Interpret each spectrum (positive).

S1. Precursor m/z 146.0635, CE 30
52.0309 ... 7%; 55.0546 ... 69% <C4H7+>; 61.0109 ... 66% <C2H5S+>; 65.0058 ... 20% <CH5OS+>; 70.0652 ... 8% <C4H8N+>; 75.0265 ... 10% <C3H7S+>; 76.9347 ... 7%; 81.0338 ... 13% <C5H5O+>;
82.0650 ... 61% <C5H8N+>; 87.0263 ... 47% <C4H7S+>; 98.0600 ... 44% <C5H8NO+>; 100.0758 ... 9% <C5H10NO+>; 101.0420 ... 57% <C5H9S+>; 146.0634 ... 100% <precursor>
Interpretation: The ion is C6H12NOS+. Class: Sulfoxides. Retention 14.0 min.

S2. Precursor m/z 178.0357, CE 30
55.0545 ... 12% <C4H7+>; 71.9901 ... 13% <C2H2NS+>; 88.0215 ... 4%; 114.0373 ... 100% <C5H8NS+>; 119.0521 ... 13% <C5H11OS+>
Interpretation: [M+H]+ of C6H11NOS2: sulforaphane, C[S+]([O-])CCCCN=C=S, or an isomer much like it. Class: Sulfoxides. Retention 14.0 min.
Ranked candidates for C6H11NOS2 [M+H]+: sulforaphane, C[S+]([O-])CCCCN=C=S, p=0.47; other, p=0.53

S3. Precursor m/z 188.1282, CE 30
55.0548 ... 3% <C4H7+>; 65.0059 ... 4%; 67.0545 ... 3% <C5H7+>; 79.0544 ... 14% <C6H7+>; 81.0699 ... 4% <C6H9+>; 83.0855 ... 14% <C6H11+>; 97.1013 ... 22% <C7H13+>; 107.0856 ... 26% <C8H11+>;
124.1123 ... 34% <C8H14N+>; 125.0960 ... 28% <C8H13O+>; 135.0805 ... 18% <C9H11O+>; 142.1227 ... 19% <C8H16NO+>; 153.0908 ... 16% <C9H13O2+>; 170.1176 ... 100% <C9H16NO2+>
Interpretation: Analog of Azelaic acid (O=C(O)CCCCCCCC(=O)O); mass difference -0.9840, +HN -O. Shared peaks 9, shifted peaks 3. Formula C9H17NO3, [M+H]+. The scaffold is a hypothesis. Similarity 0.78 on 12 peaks. Retention 14.0 min.

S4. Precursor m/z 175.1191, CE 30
60.0559 ... 53%; 70.0652 ... 58% <C4H8N+>; 72.0807 ... 3% <C4H10N+>; 84.0809 ... 2%; 112.0872 ... 7% <C5H10N3+>; 116.0707 ... 54% <C5H10NO2+ (*CCCC(N)C(=O)O)>; 130.0869 ... 5%; 130.0974 ... 19% <C5H12N3O+>;
151.9385 ... 12%; 158.0927 ... 17% <C6H12N3O2+>; 175.1191 ... 100% <precursor>
Interpretation: [M+H]+, C6H14N4O2, NC(N)=NCCCC(N)C(=O)O, Arginine [level 2]. Compound class: Organic acids and derivatives > Carboxylic acids and derivatives. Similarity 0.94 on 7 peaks. Retention 14.0 min.

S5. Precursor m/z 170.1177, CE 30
55.0546 ... 32% <C4H7+>; 67.0544 ... 24% <C5H7+>; 79.0543 ... 29% <C6H7+>; 83.0856 ... 59% <C6H11+>; 86.0601 ... 15% <C4H8NO+>; 93.0701 ... 16% <C7H9+>; 97.1013 ... 100% <C7H13+>; 107.0856 ... 89% <C8H11+>;
124.1122 ... 45% <C8H14N+>; 125.0962 ... 99% <C8H13O+>; 135.0806 ... 51% <C9H11O+>; 142.1228 ... 44% <C8H16NO+>; 153.0910 ... 25% <C9H13O2+>; 170.1178 ... 94% <precursor>
Interpretation: The ion is C9H16NO2+. Retention 14.0 min.

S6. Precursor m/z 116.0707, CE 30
70.0653 ... 100% <C4H8N+>; 116.0707 ... 23% <precursor>
Interpretation: The ion is C5H10NO2+. Class: Carboxylic acids and derivatives. May be an in-source fragment. Retention 14.0 min.

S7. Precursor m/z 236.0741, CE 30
124.9859 ... 7%; 141.0006 ... 16% <C6H5O2S+>; 158.9709 ... 8%; 219.0474 ... 100% <C12H11O2S+>
Interpretation: The ion is C12H14NO2S+. Retention 14.0 min.

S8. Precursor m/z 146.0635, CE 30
55.0545 ... 67% <C4H7+>; 61.0109 ... 73% <C2H5S+>; 65.0058 ... 13% <CH5OS+>; 75.0262 ... 12% <C3H7S+>; 81.0337 ... 7% <C5H5O+>; 82.0652 ... 50% <C5H8N+>; 86.0599 ... 9% <C4H8NO+>; 87.0265 ... 49% <C4H7S+>;
98.0601 ... 38% <C5H8NO+>; 101.0419 ... 52% <C5H9S+>; 129.0370 ... 15% <C6H9OS+>; 146.0632 ... 100% <precursor>
Interpretation: The ion is C6H12NOS+. Class: Sulfoxides. Retention 14.0 min.

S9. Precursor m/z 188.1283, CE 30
67.0545 ... 3% <C5H7+>; 79.0545 ... 14% <C6H7+>; 83.0858 ... 9% <C6H11+>; 97.1012 ... 18% <C7H13+>; 107.0856 ... 29% <C8H11+>; 124.1119 ... 35% <C8H14N+>; 125.0961 ... 29% <C8H13O+>; 135.0805 ... 18% <C9H11O+>;
142.1227 ... 19% <C8H16NO+>; 152.1080 ... 4% <C9H14NO+>; 153.0916 ... 18% <C9H13O2+>; 170.1175 ... 100% <C9H16NO2+>; 171.1020 ... 4% <C9H15O3+>
Interpretation: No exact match. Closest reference: Azelaic acid, O=C(O)CCCCCCCC(=O)O ([M+H]+ 189.1121), shifted by -0.9840 (+HN -O). (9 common, 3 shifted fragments) Formula C9H17NO3, [M+H]+. The formula is firmer than the structure. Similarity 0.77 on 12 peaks. Retention 14.1 min.

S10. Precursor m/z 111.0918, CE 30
55.0546 ... 5% <C4H7+>; 68.0498 ... 13% <C4H6N+>; 70.0654 ... 21% <C4H8N+>; 80.0626 ... 3%; 111.0917 ... 100% <precursor>
Interpretation: The ion is C6H11N2+. Retention 14.1 min.

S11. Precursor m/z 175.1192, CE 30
60.0559 ... 61%; 70.0652 ... 50% <C4H8N+>; 72.0808 ... 3% <C4H10N+>; 84.0805 ... 3%; 112.0867 ... 4% <C5H10N3+>; 116.0708 ... 49% <C5H10NO2+ (*CCCC(N)C(=O)O)>; 130.0656 ... 3%; 130.0870 ... 4%;
130.0978 ... 21% <C5H12N3O+>; 151.9389 ... 10%; 158.0923 ... 16% <C6H12N3O2+>; 175.1189 ... 100% <precursor>
Interpretation: [M+H]+, C6H14N4O2, NC(N)=NCCCC(N)C(=O)O, Arginine [level 2]. Compound class: Organic acids and derivatives / Carboxylic acids and derivatives. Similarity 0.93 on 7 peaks. Retention 14.1 min.

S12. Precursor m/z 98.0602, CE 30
55.0545 ... 10% <C4H7+>; 70.0652 ... 33% <C4H8N+>; 80.0490 ... 8% <C5H6N+>; 98.0603 ... 100% <precursor>
Interpretation: The ion is C5H8NO+. May be an in-source fragment. Retention 14.1 min.

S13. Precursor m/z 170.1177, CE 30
55.0547 ... 33% <C4H7+>; 67.0544 ... 24% <C5H7+>; 79.0543 ... 25% <C6H7+>; 83.0856 ... 64% <C6H11+>; 93.0701 ... 18% <C7H9+>; 97.1013 ... 100% <C7H13+>; 107.0856 ... 81% <C8H11+>; 109.1016 ... 13% <C8H13+>;
124.1123 ... 39% <C8H14N+>; 125.0963 ... 98% <C8H13O+>; 135.0806 ... 44% <C9H11O+>; 142.1228 ... 47% <C8H16NO+>; 153.0907 ... 25% <C9H13O2+>; 170.1176 ... 84% <precursor>
Interpretation: The ion is C9H16NO2+. Retention 14.1 min.

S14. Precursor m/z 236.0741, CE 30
95.0495 ... 10% <C6H7O+>; 126.1252 ... 9%; 141.0003 ... 17% <C6H5O2S+>; 218.7948 ... 28%; 219.0470 ... 100% <C12H11O2S+>
Interpretation: The ion is C12H14NO2S+. Retention 14.1 min.

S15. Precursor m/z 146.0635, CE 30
55.0545 ... 71% <C4H7+>; 60.0027 ... 9%; 61.0109 ... 86% <C2H5S+>; 65.0058 ... 12% <CH5OS+>; 81.0338 ... 15% <C5H5O+>; 82.0652 ... 75% <C5H8N+>; 84.0445 ... 9% <C4H6NO+>; 87.0264 ... 52% <C4H7S+>;
98.0601 ... 57% <C5H8NO+>; 101.0420 ... 77% <C5H9S+>; 129.0372 ... 12% <C6H9OS+>; 146.0634 ... 100% <precursor>
Interpretation: The ion is C6H12NOS+. Class: Sulfoxides. Retention 14.1 min.

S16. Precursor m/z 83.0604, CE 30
55.0546 ... 7%; 56.0498 ... 8% <C3H6N+>; 83.0603 ... 100% <precursor>
Interpretation: Likely formula C4H6N2 ([M+H]+, ion C4H7N2+). Retention 14.1 min.
Ranked candidates for C4H6N2 [M+H]+: Fomepizole, Cc1cn[nH]c1, p=0.21; 4-methylimidazole, Cc1cnc[nH]1, p=0.05; N-methylpyrazole, Cn1cccn1, p=0.04; 5-methyl-1H-pyrazole, Cc1ccn[nH]1, p=0.03; 1-Methylimidazole, Cn1ccnc1, p=0.03; other, p=0.64

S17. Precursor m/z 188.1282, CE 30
65.0059 ... 5%; 67.0544 ... 4% <C5H7+>; 79.0544 ... 13% <C6H7+>; 81.0700 ... 5% <C6H9+>; 83.0856 ... 9% <C6H11+>; 97.1012 ... 19% <C7H13+>; 107.0856 ... 33% <C8H11+>; 124.1121 ... 39% <C8H14N+>;
125.0964 ... 32% <C8H13O+>; 135.0804 ... 19% <C9H11O+>; 142.1224 ... 23% <C8H16NO+>; 152.1072 ... 9% <C9H14NO+>; 153.0910 ... 17% <C9H13O2+>; 170.1177 ... 100% <C9H16NO2+>
Interpretation: Likely formula C9H17NO3 ([M+H]+, ion C9H18NO3+). Class: Fatty Acyls. Retention 14.1 min.
Ranked candidates for C9H17NO3 [M+H]+: 9-amino-9-oxononanoic acid, NC(=O)CCCCCCCC(=O)O, p=0.32; 8-amino-7-oxononanoic acid, CC(N)C(=O)CCCCCC(=O)O, p=0.07; 8-amino-2-methyl-8-oxooctanoic acid, CC(CCCCCC(N)=O)C(=O)O, p=0.05; other, p=0.56

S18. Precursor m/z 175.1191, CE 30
60.0560 ... 59%; 70.0653 ... 70% <C4H8N+>; 72.0806 ... 3% <C4H10N+>; 84.0806 ... 5%; 112.0867 ... 3% <C5H10N3+>; 116.0708 ... 61% <C5H10NO2+ (*CCCC(N)C(=O)O)>; 130.0874 ... 4%; 130.0974 ... 18% <C5H12N3O+>;
133.9269 ... 3%; 151.9387 ... 12%; 157.1075 ... 3%; 158.0923 ... 20% <C6H12N3O2+>; 175.1189 ... 100% <precursor>
Interpretation: [M+H]+ of Arginine (C6H14N4O2); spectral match. NC(N)=NCCCC(N)C(=O)O. Belongs to Organic acids and derivatives > Carboxylic acids and derivatives. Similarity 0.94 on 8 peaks. Retention 14.1 min.

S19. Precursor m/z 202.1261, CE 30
58.0654 ... 3%; 65.0059 ... 7%; 79.0541 ... 5% <C6H7+>; 81.0699 ... 4% <C6H9+>; 82.0653 ... 6% <C5H8N+>; 93.0700 ... 17% <C7H9+>; 95.0854 ... 4% <C7H11+>; 96.0809 ... 6% <C6H10N+>;
114.9562 ... 4%; 121.1016 ... 8% <C9H13+>; 132.9668 ... 3%; 138.1279 ... 36% <C9H16N+>; 178.9599 ... 5%; 202.1262 ... 100% <precursor>
Interpretation: [M+H]+ of C10H19NOS. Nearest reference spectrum 9-methanesulfinylnonanenitrile, CS(=O)CCCCCCCCC#N; the fit is partial, so an isomer is as likely. (Sulfoxides). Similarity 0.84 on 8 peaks. Retention 14.1 min.

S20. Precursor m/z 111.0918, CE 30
68.0496 ... 14% <C4H6N+>; 70.0652 ... 17% <C4H8N+>; 111.0917 ... 100% <precursor>
Interpretation: The ion is C6H11N2+. Retention 14.1 min.

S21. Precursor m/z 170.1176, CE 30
55.0546 ... 36% <C4H7+>; 67.0544 ... 26% <C5H7+>; 79.0542 ... 28% <C6H7+>; 81.0698 ... 13% <C6H9+>; 83.0856 ... 68% <C6H11+>; 93.0701 ... 17% <C7H9+>; 97.1013 ... 100% <C7H13+>; 107.0856 ... 93% <C8H11+>;
124.1123 ... 40% <C8H14N+>; 125.0962 ... 90% <C8H13O+>; 135.0804 ... 45% <C9H11O+>; 142.1228 ... 41% <C8H16NO+>; 153.0910 ... 27% <C9H13O2+>; 170.1173 ... 96% <precursor>
Interpretation: The ion is C9H16NO2+. Retention 14.1 min.

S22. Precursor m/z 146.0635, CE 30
55.0545 ... 66% <C4H7+>; 61.0111 ... 77% <C2H5S+>; 65.0059 ... 35% <CH5OS+>; 75.0265 ... 9% <C3H7S+>; 81.0338 ... 12% <C5H5O+>; 82.0653 ... 49% <C5H8N+>; 87.0263 ... 73% <C4H7S+>; 98.0603 ... 47% <C5H8NO+>;
101.0421 ... 56% <C5H9S+>; 146.0637 ... 100% <precursor>
Interpretation: The ion is C6H12NOS+. Class: Sulfoxides. Retention 14.2 min.

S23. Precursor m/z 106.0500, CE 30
60.0447 ... 100% <C2H6NO+>; 64.9275 ... 17%; 88.0395 ... 17% <C3H6NO2+>
Interpretation: The ion is C3H8NO3+. Class: Carboxylic acids and derivatives. Retention 14.2 min.

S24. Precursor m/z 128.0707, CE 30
51.0330 ... 10%; 82.0654 ... 65% <C5H8N+>; 100.0760 ... 15% <C5H10NO+>; 105.9925 ... 10%; 128.0708 ... 100% <precursor>
Interpretation: The ion is C6H10NO2+. Class: Carboxylic acids and derivatives. Retention 14.2 min.
Ranked candidates: 5-methylidenepyrrolidine-2-carboxylic acid, C=C1CCC(C(=O)O)N1 as [M+H]+, p=0.06; O=C(O)C1CC(O)CCN1 as [M+H-H2O]+, p=0.03; 5-methyl-2,3-dihydro-1H-pyrrole-2-carboxylic acid, CC1=CCC(C(=O)O)N1 as [M+H]+, p=0.03; other, p=0.88

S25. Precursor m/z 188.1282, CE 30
65.0058 ... 3%; 67.0544 ... 9% <C5H7+>; 79.0542 ... 14% <C6H7+>; 82.0654 ... 4% <C5H8N+>; 83.0857 ... 11% <C6H11+>; 97.1012 ... 20% <C7H13+>; 107.0857 ... 24% <C8H11+>; 124.1122 ... 36% <C8H14N+>;
125.0963 ... 29% <C8H13O+>; 135.0807 ... 19% <C9H11O+>; 142.1227 ... 18% <C8H16NO+>; 152.1075 ... 4% <C9H14NO+>; 153.0914 ... 17% <C9H13O2+>; 170.1177 ... 100% <C9H16NO2+>
Interpretation: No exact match. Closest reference: Azelaic acid, O=C(O)CCCCCCCC(=O)O ([M+H]+ 189.1121), shifted by -0.9840 (+HN -O). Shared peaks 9, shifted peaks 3. Ion C9H18NO3+, neutral C9H17NO3. Treat the relationship as a lead only. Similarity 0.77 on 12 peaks. Retention 14.2 min.

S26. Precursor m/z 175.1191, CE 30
58.0653 ... 2%; 60.0559 ... 55%; 70.0652 ... 62% <C4H8N+>; 84.0808 ... 4%; 112.0873 ... 4% <C5H10N3+>; 116.0708 ... 53% <C5H10NO2+ (*CCCC(N)C(=O)O)>; 130.0873 ... 3%; 130.0978 ... 15% <C5H12N3O+>;
151.9389 ... 17%; 157.1080 ... 3% <C6H13N4O+>; 158.0928 ... 15% <C6H12N3O2+>; 175.1190 ... 100% <precursor>
Interpretation: [M+H]+ of Arginine (C6H14N4O2); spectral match. NC(N)=NCCCC(N)C(=O)O. Belongs to Organic acids and derivatives > Carboxylic acids and derivatives. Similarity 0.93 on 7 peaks. Retention 14.2 min.

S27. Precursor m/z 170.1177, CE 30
55.0546 ... 27% <C4H7+>; 67.0545 ... 18% <C5H7+>; 79.0543 ... 29% <C6H7+>; 83.0856 ... 58% <C6H11+>; 93.0699 ... 20% <C7H9+>; 97.1013 ... 93% <C7H13+>; 107.0856 ... 76% <C8H11+>; 124.1121 ... 42% <C8H14N+>;
125.0962 ... 100% <C8H13O+>; 135.0805 ... 45% <C9H11O+>; 142.1229 ... 37% <C8H16NO+>; 152.1072 ... 12% <C9H14NO+>; 153.0912 ... 21% <C9H13O2+>; 170.1174 ... 85% <precursor>
Interpretation: The ion is C9H16NO2+. Retention 14.2 min.

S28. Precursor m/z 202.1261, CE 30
65.0059 ... 9%; 67.0542 ... 1%; 79.0541 ... 6% <C6H7+>; 81.0699 ... 4% <C6H9+>; 82.0652 ... 7% <C5H8N+>; 93.0700 ... 16% <C7H9+>; 95.0855 ... 5% <C7H11+>; 96.0808 ... 6% <C6H10N+>;
114.9563 ... 4%; 121.1013 ... 8% <C9H13+>; 132.9671 ... 4%; 138.1279 ... 39% <C9H16N+>; 178.9596 ... 6%; 202.1262 ... 100% <precursor>
Interpretation: [M+H]+ of C10H19NOS. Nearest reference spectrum 9-methanesulfinylnonanenitrile, N#CCCCCCCCCS(C)=O; the fit is partial, so an isomer is as likely. (Organosulfur compounds / Sulfoxides). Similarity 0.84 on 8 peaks. Retention 14.2 min.

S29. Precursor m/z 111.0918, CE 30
55.0547 ... 4% <C4H7+>; 68.0499 ... 10% <C4H6N+>; 70.0652 ... 19% <C4H8N+>; 83.0492 ... 3%; 111.0918 ... 100% <precursor>
Interpretation: The ion is C6H11N2+. Retention 14.2 min.

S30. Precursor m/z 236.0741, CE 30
84.1179 ... 8%; 140.9703 ... 7%; 141.0011 ... 15% <C6H5O2S+>; 185.9594 ... 8%; 218.7740 ... 9%; 218.7946 ... 12%; 219.0469 ... 100% <C12H11O2S+>
Interpretation: The ion is C12H14NO2S+. Retention 14.2 min.

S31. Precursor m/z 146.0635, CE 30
55.0546 ... 80% <C4H7+>; 61.0109 ... 63% <C2H5S+>; 65.0058 ... 32% <CH5OS+>; 70.0655 ... 8% <C4H8N+>; 75.0263 ... 10% <C3H7S+>; 81.0338 ... 11% <C5H5O+>; 82.0653 ... 64% <C5H8N+>; 86.0601 ... 7% <C4H8NO+>;
87.0266 ... 51% <C4H7S+>; 98.0602 ... 39% <C5H8NO+>; 100.0755 ... 9% <C5H10NO+>; 101.0422 ... 75% <C5H9S+>; 129.0366 ... 10% <C6H9OS+>; 146.0632 ... 100% <precursor>
Interpretation: The ion is C6H12NOS+. Class: Sulfoxides. Retention 14.2 min.

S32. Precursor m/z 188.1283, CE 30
55.0546 ... 4% <C4H7+>; 65.0059 ... 11%; 67.0543 ... 4% <C5H7+>; 79.0544 ... 19% <C6H7+>; 83.0858 ... 14% <C6H11+>; 97.1014 ... 20% <C7H13+>; 107.0857 ... 32% <C8H11+>; 124.1124 ... 49% <C8H14N+>;
125.0961 ... 32% <C8H13O+>; 135.0806 ... 20% <C9H11O+>; 142.1227 ... 22% <C8H16NO+>; 152.1061 ... 4% <C9H14NO+>; 153.0915 ... 18% <C9H13O2+>; 170.1177 ... 100% <C9H16NO2+>
Interpretation: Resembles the [M+H]+ spectrum of Azelaic acid (O=C(O)CCCCCCCC(=O)O, m/z 189.1121); the precursor differs by +HN -O. 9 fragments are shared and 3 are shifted. Formula C9H17NO3, [M+H]+. Treat the relationship as a lead only. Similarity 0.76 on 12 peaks. Retention 14.2 min.

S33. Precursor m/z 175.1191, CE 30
60.0559 ... 54%; 70.0652 ... 58% <C4H8N+>; 70.8930 ... 2%; 72.0810 ... 4% <C4H10N+>; 84.0808 ... 3%; 116.0708 ... 53% <C5H10NO2+ (*CCCC(N)C(=O)O)>; 130.0653 ... 4%; 130.0876 ... 3%;
130.0970 ... 16% <C5H12N3O+>; 133.9275 ... 3%; 151.9386 ... 20%; 157.1083 ... 3% <C6H13N4O+>; 158.0931 ... 20% <C6H12N3O2+>; 175.1192 ... 100% <precursor>
Interpretation: Level 2: Arginine | C6H14N4O2 | [M+H]+ | NC(N)=NCCCC(N)C(=O)O. Belongs to Organic acids and derivatives / Carboxylic acids and derivatives. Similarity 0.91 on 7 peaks. Retention 14.2 min.

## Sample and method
Organism: Arabidopsis thaliana
Mass spectrometer: Thermo Q Exactive HF hybrid Orbitrap
This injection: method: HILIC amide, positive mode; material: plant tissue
Project: Arabidopsis Nit1 knockout metabolomics
